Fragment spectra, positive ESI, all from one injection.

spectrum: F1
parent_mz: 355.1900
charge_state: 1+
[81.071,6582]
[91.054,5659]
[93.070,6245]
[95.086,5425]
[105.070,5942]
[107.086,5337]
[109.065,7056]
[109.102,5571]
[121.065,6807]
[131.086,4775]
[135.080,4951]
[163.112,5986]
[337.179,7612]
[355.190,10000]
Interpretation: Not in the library, but it fragments like Canrenoic acid (CC12CCC(=O)C=C1C=CC1C2CCC2(C)C1CCC2(O)CCC(=O)O) offset by -4.0313 = -H4. Likely C22H26O4, observed as [M+H]+. The formula is firmer than the structure. Retention 609 s.
Assigned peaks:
  355.190 precursor
  163.112 C11H15O+
  135.080 C9H11O+
  131.086 C10H11+
  121.065 C8H9O+
  109.065 C7H9O+
  107.086 C8H11+
  105.070 C8H9+
  95.086 C7H11+
  93.070 C7H9+
  91.054 C7H7+
  81.071 C6H9+

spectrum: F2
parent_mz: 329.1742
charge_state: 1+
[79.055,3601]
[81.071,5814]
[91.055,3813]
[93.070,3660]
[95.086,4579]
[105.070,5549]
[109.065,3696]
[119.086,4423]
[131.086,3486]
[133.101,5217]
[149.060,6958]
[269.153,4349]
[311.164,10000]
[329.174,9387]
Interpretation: Ion formula C20H25O4+; adduct and structure open. Estimated probability 0.99. Retention 610 s.
Assigned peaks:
  329.174 precursor
  311.164 C20H23O3+
  269.153 C18H21O2+
  149.060 C9H9O2+
  133.101 C10H13+
  131.086 C10H11+
  119.086 C9H11+
  109.065 C7H9O+
  105.070 C8H9+
  95.086 C7H11+
  93.070 C7H9+
  91.055 C7H7+
  81.071 C6H9+
  79.055 C6H7+
Candidates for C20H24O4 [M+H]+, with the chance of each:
  Crocetin, CC(C=CC=C(C)C(=O)O)=CC=CC=C(C)C=CC=C(C)C(=O)O (0.12)
  not listed (0.88)

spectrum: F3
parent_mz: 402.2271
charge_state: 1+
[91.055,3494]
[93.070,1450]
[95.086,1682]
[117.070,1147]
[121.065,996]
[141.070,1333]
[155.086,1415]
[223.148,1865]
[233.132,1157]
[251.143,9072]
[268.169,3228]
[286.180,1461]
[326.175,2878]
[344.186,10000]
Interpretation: Ion formula C23H32NO5+; adduct and structure open. Estimated probability 0.95. Retention 611 s.
Assigned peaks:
  344.186 C20H26NO4+
  326.175 C20H24NO3+
  286.180 C18H24NO2+
  268.169 C18H22NO+
  251.143 C18H19O+
  223.148 C17H19+
  155.086 C12H11+
  141.070 C11H9+
  121.065 C8H9O+
  117.070 C9H9+
  95.086 C7H11+
  93.070 C7H9+
  91.055 C7H7+

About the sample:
Source given for the study: environmental samples
Instrument: Q Exactive
Preparation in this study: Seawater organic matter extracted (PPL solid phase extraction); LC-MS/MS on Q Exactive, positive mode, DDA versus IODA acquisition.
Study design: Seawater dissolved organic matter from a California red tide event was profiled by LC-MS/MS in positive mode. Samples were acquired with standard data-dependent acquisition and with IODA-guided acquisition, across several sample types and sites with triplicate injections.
Material: seawater dissolved organic matter
Method: IODA acquisition, positive mode
Study: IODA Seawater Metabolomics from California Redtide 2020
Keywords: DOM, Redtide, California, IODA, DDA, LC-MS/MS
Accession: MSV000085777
